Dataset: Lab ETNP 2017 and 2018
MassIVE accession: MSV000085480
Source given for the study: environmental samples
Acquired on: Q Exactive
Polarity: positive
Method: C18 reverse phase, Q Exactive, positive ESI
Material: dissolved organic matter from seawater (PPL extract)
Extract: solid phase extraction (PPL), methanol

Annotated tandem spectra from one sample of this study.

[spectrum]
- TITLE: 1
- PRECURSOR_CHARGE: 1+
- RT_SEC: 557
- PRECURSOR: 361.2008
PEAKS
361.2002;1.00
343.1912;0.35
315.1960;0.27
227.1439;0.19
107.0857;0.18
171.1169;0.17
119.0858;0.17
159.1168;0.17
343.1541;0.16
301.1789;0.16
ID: Ion formula C21H29O5+; adduct and structure open. Confidence 1.00.
Peak formulas, by exact mass: 361.2002 C21H29O5+ precursor; 343.1912 C21H27O4+; 315.1960 C20H27O3+; 227.1439 C16H19O+; 171.1169 C13H15+; 159.1168 C12H15+; 119.0858 C9H11+; 107.0857 C8H11+

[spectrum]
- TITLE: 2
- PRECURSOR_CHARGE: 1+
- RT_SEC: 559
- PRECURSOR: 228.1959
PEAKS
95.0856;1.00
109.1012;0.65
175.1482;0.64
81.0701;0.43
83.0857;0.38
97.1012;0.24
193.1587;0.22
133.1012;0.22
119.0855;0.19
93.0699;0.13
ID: Ion formula C13H26NO2+; adduct and structure open. Likely class: Fatty Acyls. Confidence 1.00.
Peak formulas, by exact mass: 193.1587 C13H21O+; 175.1482 C13H19+; 133.1012 C10H13+; 119.0855 C9H11+; 109.1012 C8H13+; 97.1012 C7H13+; 95.0856 C7H11+; 93.0699 C7H9+; 83.0857 C6H11+; 81.0701 C6H9+

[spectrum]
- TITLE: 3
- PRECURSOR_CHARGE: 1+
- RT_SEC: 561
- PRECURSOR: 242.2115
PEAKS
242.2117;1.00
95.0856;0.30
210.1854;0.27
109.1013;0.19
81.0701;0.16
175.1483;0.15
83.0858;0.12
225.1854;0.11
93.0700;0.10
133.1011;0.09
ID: Ion formula C14H28NO2+; adduct and structure open. Confidence 1.00.
Peak formulas, by exact mass: 242.2117 C14H28NO2+ precursor; 225.1854 C14H25O2+; 210.1854 C13H24NO+; 175.1483 C13H19+; 133.1011 C10H13+; 109.1013 C8H13+; 95.0856 C7H11+; 93.0700 C7H9+; 83.0858 C6H11+; 81.0701 C6H9+

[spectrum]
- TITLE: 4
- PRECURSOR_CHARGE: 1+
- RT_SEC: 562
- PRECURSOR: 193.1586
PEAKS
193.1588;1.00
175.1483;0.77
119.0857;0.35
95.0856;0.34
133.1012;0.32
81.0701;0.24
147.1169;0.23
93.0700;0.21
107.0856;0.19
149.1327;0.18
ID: Ion formula C13H21O+; adduct and structure open. May be an in-source fragment. Confidence 1.00.
Peak formulas, by exact mass: 193.1588 C13H21O+ precursor; 175.1483 C13H19+; 149.1327 C11H17+; 147.1169 C11H15+; 133.1012 C10H13+; 119.0857 C9H11+; 107.0856 C8H11+; 95.0856 C7H11+; 93.0700 C7H9+; 81.0701 C6H9+

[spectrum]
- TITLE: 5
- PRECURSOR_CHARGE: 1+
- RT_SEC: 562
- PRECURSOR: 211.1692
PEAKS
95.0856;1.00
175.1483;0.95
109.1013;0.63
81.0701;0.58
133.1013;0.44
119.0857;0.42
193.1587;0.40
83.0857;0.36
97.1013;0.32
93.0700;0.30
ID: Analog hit: 3-hydroxylauric acid | CCCCCCCCCC(O)CC(=O)O | [M+H-H2O]+ | delta +12.0000 | +C. That gives C13H23O2+. Treat the relationship as a lead only.
Peak formulas, by exact mass: 193.1587 C13H21O+; 175.1483 C13H19+; 133.1013 C10H13+; 109.1013 C8H13+; 97.1013 C7H13+; 95.0856 C7H11+; 93.0700 C7H9+; 83.0857 C6H11+; 81.0701 C6H9+

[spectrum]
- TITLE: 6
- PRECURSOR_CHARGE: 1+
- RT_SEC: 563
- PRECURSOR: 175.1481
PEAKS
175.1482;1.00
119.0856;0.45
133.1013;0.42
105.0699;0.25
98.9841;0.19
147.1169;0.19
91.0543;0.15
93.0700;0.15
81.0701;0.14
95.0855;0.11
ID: Ion formula C13H19+; adduct and structure open. Confidence 0.98.
Peak formulas, by exact mass: 175.1482 C13H19+ precursor; 147.1169 C11H15+; 133.1013 C10H13+; 119.0856 C9H11+; 105.0699 C8H9+; 95.0855 C7H11+; 93.0700 C7H9+; 91.0543 C7H7+; 81.0701 C6H9+

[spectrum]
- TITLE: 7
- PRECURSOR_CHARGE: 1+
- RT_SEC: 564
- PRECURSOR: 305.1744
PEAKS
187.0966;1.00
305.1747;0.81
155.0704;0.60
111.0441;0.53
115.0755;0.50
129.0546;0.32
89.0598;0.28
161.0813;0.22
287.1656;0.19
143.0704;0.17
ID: Best ion formula, uncertain: C18H25O4+. Confidence 0.79.
Peak formulas, by exact mass: 305.1747 C18H25O4+ precursor; 187.0966 C9H15O4+; 161.0813 C7H13O4+; 155.0704 C8H11O3+; 143.0704 C7H11O3+; 129.0546 C6H9O3+; 115.0755 C6H11O2+; 111.0441 C6H7O2+

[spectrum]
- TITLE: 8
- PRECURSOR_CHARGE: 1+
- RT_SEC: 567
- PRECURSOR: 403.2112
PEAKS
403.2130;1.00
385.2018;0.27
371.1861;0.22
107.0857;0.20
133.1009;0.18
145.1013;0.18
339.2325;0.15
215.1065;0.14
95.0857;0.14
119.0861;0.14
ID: Ion formula C23H31O6+; adduct and structure open. Confidence 0.98.
Peak formulas, by exact mass: 403.2130 C23H31O6+ precursor; 385.2018 C23H29O5+; 371.1861 C22H27O5+; 215.1065 C14H15O2+; 145.1013 C11H13+; 133.1009 C10H13+; 119.0861 C9H11+; 107.0857 C8H11+; 95.0857 C7H11+

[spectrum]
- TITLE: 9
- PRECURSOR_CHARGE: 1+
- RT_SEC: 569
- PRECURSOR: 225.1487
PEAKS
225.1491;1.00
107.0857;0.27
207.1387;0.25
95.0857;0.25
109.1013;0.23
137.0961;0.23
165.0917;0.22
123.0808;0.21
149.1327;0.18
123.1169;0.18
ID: Ion formula C13H21O3+; adduct and structure open. Confidence 1.00.
Peak formulas, by exact mass: 225.1491 C13H21O3+ precursor; 207.1387 C13H19O2+; 165.0917 C10H13O2+; 149.1327 C11H17+; 137.0961 C9H13O+; 123.1169 C9H15+; 123.0808 C8H11O+; 109.1013 C8H13+; 107.0857 C8H11+; 95.0857 C7H11+

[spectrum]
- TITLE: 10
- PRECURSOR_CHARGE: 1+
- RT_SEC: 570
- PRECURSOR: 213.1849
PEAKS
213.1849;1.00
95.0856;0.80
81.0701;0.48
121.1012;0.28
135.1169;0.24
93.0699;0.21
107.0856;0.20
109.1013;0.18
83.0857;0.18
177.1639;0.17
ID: Likely formula C13H24O2 ([M+H]+, ion C13H25O2+). Confidence 0.91.
Peak formulas, by exact mass: 213.1849 C13H25O2+ precursor; 177.1639 C13H21+; 135.1169 C10H15+; 109.1013 C8H13+; 107.0856 C8H11+; 95.0856 C7H11+; 93.0699 C7H9+; 83.0857 C6H11+; 81.0701 C6H9+

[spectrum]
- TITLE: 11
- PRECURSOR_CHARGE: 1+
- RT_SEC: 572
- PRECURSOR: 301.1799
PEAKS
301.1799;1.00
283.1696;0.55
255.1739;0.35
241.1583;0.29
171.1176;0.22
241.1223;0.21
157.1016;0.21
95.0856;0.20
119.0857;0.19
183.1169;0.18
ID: Ion formula C19H25O3+; adduct and structure open. Confidence 1.00.
Peak formulas, by exact mass: 301.1799 C19H25O3+ precursor; 283.1696 C19H23O2+; 255.1739 C18H23O+; 241.1583 C17H21O+; 241.1223 C16H17O2+; 183.1169 C14H15+; 171.1176 C13H15+; 157.1016 C12H13+; 119.0857 C9H11+; 95.0856 C7H11+

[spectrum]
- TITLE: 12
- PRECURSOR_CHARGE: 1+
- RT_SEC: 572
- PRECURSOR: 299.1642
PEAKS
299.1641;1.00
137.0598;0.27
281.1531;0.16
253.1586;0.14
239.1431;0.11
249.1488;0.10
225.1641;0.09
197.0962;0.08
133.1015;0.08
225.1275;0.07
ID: Ion formula C19H23O3+; adduct and structure open. Confidence 1.00.
Peak formulas, by exact mass: 299.1641 C19H23O3+ precursor; 281.1531 C19H21O2+; 253.1586 C18H21O+; 249.1488 C15H21O3+; 239.1431 C17H19O+; 225.1641 C17H21+; 225.1275 C16H17O+; 197.0962 C14H13O+; 137.0598 C8H9O2+; 133.1015 C10H13+

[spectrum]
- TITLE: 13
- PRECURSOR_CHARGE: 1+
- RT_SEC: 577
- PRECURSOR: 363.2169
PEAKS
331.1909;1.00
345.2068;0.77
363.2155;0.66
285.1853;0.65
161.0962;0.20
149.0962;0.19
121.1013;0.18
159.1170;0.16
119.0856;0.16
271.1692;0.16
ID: Likely formula C21H30O5 ([M+H]+, ion C21H31O5+). Confidence 0.94.
Peak formulas, by exact mass: 363.2155 C21H31O5+ precursor; 345.2068 C21H29O4+; 331.1909 C20H27O4+; 285.1853 C19H25O2+; 271.1692 C18H23O2+; 161.0962 C11H13O+; 159.1170 C12H15+; 149.0962 C10H13O+; 121.1013 C9H13+; 119.0856 C9H11+

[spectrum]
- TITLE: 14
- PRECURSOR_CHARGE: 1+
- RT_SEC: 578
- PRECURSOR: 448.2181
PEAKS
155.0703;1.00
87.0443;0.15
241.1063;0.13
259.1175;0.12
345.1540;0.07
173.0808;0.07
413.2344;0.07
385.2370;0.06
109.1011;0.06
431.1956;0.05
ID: Likely formula C20H30O10 ([M+NH4]+, ion C20H34NO10+). Confidence 0.95.
Peak formulas, by exact mass: 345.1540 C16H25O8+; 259.1175 C12H19O6+; 241.1063 C12H17O5+; 173.0808 C8H13O4+; 155.0703 C8H11O3+; 109.1011 C8H13+; 87.0443 C4H7O2+
Ranked candidates for C20H30O10 [M+NH4]+: CC1CC(=O)OC(C)CC(=O)OC(C)CC(=O)OC(C)CC(=O)OC(C)CC(=O)O1: 44%; something else: 56%

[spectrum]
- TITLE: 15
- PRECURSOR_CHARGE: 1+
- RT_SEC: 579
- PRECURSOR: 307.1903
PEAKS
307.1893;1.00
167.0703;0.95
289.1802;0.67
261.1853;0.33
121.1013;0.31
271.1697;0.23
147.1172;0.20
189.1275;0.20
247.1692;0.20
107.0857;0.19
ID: Ion formula C18H27O4+; adduct and structure open. Confidence 1.00.
Peak formulas, by exact mass: 307.1893 C18H27O4+ precursor; 289.1802 C18H25O3+; 271.1697 C18H23O2+; 261.1853 C17H25O2+; 247.1692 C16H23O2+; 189.1275 C13H17O+; 167.0703 C9H11O3+; 147.1172 C11H15+; 121.1013 C9H13+; 107.0857 C8H11+

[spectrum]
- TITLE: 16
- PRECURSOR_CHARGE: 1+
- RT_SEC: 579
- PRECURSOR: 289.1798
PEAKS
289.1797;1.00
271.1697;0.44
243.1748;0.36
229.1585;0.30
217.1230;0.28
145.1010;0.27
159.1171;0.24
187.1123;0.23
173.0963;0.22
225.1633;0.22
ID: Ion formula C18H25O3+; adduct and structure open. Confidence 0.99. May be an in-source fragment of 15.
Peak formulas, by exact mass: 289.1797 C18H25O3+ precursor; 271.1697 C18H23O2+; 243.1748 C17H23O+; 229.1585 C16H21O+; 225.1633 C17H21+; 217.1230 C14H17O2+; 187.1123 C13H15O+; 173.0963 C12H13O+; 159.1171 C12H15+; 145.1010 C11H13+

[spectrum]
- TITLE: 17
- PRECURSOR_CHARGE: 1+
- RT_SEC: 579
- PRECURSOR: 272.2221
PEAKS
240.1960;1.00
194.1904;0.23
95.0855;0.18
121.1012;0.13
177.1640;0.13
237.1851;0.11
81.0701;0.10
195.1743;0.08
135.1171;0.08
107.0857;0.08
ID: Ion formula C15H30NO3+; adduct and structure open. Confidence 1.00.
Peak formulas, by exact mass: 240.1960 C14H26NO2+; 237.1851 C15H25O2+; 195.1743 C13H23O+; 194.1904 C13H24N+; 177.1640 C13H21+; 135.1171 C10H15+; 121.1012 C9H13+; 107.0857 C8H11+; 95.0855 C7H11+; 81.0701 C6H9+

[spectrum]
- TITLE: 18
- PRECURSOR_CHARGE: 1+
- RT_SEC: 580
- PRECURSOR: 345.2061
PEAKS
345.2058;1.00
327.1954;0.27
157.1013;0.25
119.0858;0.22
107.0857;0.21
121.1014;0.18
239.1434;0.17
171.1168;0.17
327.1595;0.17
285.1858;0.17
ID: Ion formula C21H29O4+; adduct and structure open. Confidence 1.00.
Peak formulas, by exact mass: 345.2058 C21H29O4+ precursor; 327.1954 C21H27O3+; 285.1858 C19H25O2+; 239.1434 C17H19O+; 171.1168 C13H15+; 157.1013 C12H13+; 121.1014 C9H13+; 119.0858 C9H11+; 107.0857 C8H11+

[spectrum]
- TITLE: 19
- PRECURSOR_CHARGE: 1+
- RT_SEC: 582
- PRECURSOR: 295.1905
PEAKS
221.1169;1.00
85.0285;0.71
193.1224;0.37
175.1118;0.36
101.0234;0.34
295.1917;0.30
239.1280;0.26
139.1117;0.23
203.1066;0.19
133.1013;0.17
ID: Likely formula C17H26O4 ([M+H]+, ion C17H27O4+). Confidence 0.85.
Peak formulas, by exact mass: 295.1917 C17H27O4+ precursor; 239.1280 C13H19O4+; 221.1169 C13H17O3+; 193.1224 C12H17O2+; 175.1118 C12H15O+; 139.1117 C9H15O+; 133.1013 C10H13+; 101.0234 C4H5O3+; 85.0285 C4H5O2+

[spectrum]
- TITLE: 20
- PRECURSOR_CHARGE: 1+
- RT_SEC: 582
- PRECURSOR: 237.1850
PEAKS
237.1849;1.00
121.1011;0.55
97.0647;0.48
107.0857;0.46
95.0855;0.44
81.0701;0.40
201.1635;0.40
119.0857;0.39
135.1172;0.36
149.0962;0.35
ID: Ion formula C15H25O2+; adduct and structure open. Confidence 1.00.
Peak formulas, by exact mass: 237.1849 C15H25O2+ precursor; 201.1635 C15H21+; 149.0962 C10H13O+; 135.1172 C10H15+; 121.1011 C9H13+; 119.0857 C9H11+; 107.0857 C8H11+; 97.0647 C6H9O+; 95.0855 C7H11+; 81.0701 C6H9+

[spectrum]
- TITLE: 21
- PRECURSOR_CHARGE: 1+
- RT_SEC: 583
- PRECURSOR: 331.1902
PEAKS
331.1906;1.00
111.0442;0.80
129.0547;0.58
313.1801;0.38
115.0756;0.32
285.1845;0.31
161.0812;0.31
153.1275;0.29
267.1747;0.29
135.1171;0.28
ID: Ion formula C20H27O4+; adduct and structure open. Confidence 1.00.
Peak formulas, by exact mass: 331.1906 C20H27O4+ precursor; 313.1801 C20H25O3+; 285.1845 C19H25O2+; 267.1747 C19H23O+; 161.0812 C7H13O4+; 153.1275 C10H17O+; 135.1171 C10H15+; 129.0547 C6H9O3+; 115.0756 C6H11O2+; 111.0442 C6H7O2+

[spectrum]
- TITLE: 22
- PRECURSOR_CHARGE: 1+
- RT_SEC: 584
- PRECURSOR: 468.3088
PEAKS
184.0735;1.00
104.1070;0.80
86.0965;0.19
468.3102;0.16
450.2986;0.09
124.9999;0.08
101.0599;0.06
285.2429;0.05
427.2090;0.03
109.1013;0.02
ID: Level 3: LPC 14:0 | C22H46NO7P | [M+H]+.
Peak formulas, by exact mass: 468.3102 C22H47NO7P+ precursor; 450.2986 C22H45NO6P+; 285.2429 C17H33O3+; 184.0735 C5H15NO4P+; 124.9999 C2H6O4P+; 104.1070 C5H14NO+; 101.0599 C5H9O2+; 86.0965 C5H12N+

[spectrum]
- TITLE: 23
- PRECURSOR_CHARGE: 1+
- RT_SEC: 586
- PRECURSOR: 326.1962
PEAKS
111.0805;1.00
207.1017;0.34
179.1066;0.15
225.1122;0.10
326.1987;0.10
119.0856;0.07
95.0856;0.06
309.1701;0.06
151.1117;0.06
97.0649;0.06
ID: Likely formula C17H24O5 ([M+NH4]+, ion C17H28NO5+). Confidence 0.80.
Peak formulas, by exact mass: 326.1987 C17H28NO5+ precursor; 309.1701 C17H25O5+; 225.1122 C12H17O4+; 207.1017 C12H15O3+; 179.1066 C11H15O2+; 151.1117 C10H15O+; 119.0856 C9H11+; 111.0805 C7H11O+; 97.0649 C6H9O+; 95.0856 C7H11+

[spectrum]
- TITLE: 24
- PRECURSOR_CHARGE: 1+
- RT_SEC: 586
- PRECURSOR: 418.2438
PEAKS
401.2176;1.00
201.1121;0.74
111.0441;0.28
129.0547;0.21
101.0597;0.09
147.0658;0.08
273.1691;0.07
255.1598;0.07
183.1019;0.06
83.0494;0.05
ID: Ion formula C20H36NO8+; adduct and structure open. Confidence 1.00.
Peak formulas, by exact mass: 401.2176 C20H33O8+; 273.1691 C14H25O5+; 255.1598 C14H23O4+; 201.1121 C10H17O4+; 183.1019 C10H15O3+; 147.0658 C6H11O4+; 129.0547 C6H9O3+; 111.0441 C6H7O2+; 101.0597 C5H9O2+; 83.0494 C5H7O+

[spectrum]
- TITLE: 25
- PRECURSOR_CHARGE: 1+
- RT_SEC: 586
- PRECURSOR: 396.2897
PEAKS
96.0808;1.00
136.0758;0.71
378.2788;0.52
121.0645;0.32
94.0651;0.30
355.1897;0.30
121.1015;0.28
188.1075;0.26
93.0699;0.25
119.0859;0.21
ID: Ion formula C26H38NO2+; adduct and structure open. Confidence 0.99.
Peak formulas, by exact mass: 378.2788 C26H36NO+; 188.1075 C12H14NO+; 136.0758 C8H10NO+; 121.1015 C9H13+; 121.0645 C8H9O+; 119.0859 C9H11+; 96.0808 C6H10N+; 94.0651 C6H8N+; 93.0699 C7H9+

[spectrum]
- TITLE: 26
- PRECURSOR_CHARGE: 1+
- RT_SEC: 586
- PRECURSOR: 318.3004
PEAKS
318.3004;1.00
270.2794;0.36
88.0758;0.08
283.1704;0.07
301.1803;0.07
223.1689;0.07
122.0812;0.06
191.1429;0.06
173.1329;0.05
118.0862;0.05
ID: Ion formula C18H40NO3+; adduct and structure open. Confidence 0.95.
Peak formulas, by exact mass: 318.3004 C18H40NO3+ precursor; 270.2794 C17H36NO+; 122.0812 C4H12NO3+; 118.0862 C5H12NO2+; 88.0758 C4H10NO+

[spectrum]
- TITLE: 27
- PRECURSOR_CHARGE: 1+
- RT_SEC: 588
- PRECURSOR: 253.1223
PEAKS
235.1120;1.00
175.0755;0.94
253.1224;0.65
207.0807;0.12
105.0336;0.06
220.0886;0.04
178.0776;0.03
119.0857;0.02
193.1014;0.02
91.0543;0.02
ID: Likely formula C17H16O2 ([M+H]+, ion C17H17O2+). Confidence 0.99.
Peak formulas, by exact mass: 253.1224 C17H17O2+ precursor; 235.1120 C17H15O+; 207.0807 C15H11O+; 175.0755 C11H11O2+; 105.0336 C7H5O+

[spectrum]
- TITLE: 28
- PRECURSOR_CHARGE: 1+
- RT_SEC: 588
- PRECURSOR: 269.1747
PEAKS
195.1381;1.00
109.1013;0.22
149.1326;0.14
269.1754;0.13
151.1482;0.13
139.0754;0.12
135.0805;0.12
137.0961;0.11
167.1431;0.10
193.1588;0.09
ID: Likely formula C15H24O4 ([M+H]+, ion C15H25O4+). Confidence 0.91.
Peak formulas, by exact mass: 269.1754 C15H25O4+ precursor; 195.1381 C12H19O2+; 193.1588 C13H21O+; 167.1431 C11H19O+; 151.1482 C11H19+; 149.1326 C11H17+; 139.0754 C8H11O2+; 137.0961 C9H13O+; 135.0805 C9H11O+; 109.1013 C8H13+

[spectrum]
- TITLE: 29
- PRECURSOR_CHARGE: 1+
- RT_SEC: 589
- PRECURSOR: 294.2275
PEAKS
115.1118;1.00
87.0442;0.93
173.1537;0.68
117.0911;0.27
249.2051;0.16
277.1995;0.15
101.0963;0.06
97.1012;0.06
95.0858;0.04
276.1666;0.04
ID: Likely formula C14H28O5 ([M+NH4]+, ion C14H32NO5+). Confidence 0.96.
Peak formulas, by exact mass: 173.1537 C10H21O2+; 117.0911 C6H13O2+; 115.1118 C7H15O+; 101.0963 C6H13O+; 97.1012 C7H13+; 87.0442 C4H7O2+
Ranked candidates for C14H28O5 [M+NH4]+: 2-[2-(2-butoxypropoxy)propoxy]propyl formate, CCCCOC(C)COC(C)COC(C)COC=O: 9%; CCCCOCC(C)OCC(C)OCC(C)OC=O (in silico): 7%; CCCCOCCCOCCCOCCCOC=O (in silico): 3%; 2-[2-(2-butan-2-yloxypropoxy)propoxy]propyl formate, CCC(C)OC(C)COC(C)COC(C)COC=O: 3%; something else: 78%

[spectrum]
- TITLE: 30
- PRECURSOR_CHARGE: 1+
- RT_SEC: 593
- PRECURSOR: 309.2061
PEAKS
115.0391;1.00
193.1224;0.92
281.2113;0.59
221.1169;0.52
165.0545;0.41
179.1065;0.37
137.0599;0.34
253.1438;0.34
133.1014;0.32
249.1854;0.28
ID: Ion formula C18H29O4+; adduct and structure open. Confidence 1.00.
Peak formulas, by exact mass: 281.2113 C17H29O3+; 253.1438 C14H21O4+; 249.1854 C16H25O2+; 221.1169 C13H17O3+; 193.1224 C12H17O2+; 179.1065 C11H15O2+; 165.0545 C9H9O3+; 137.0599 C8H9O2+; 133.1014 C10H13+; 115.0391 C5H7O3+
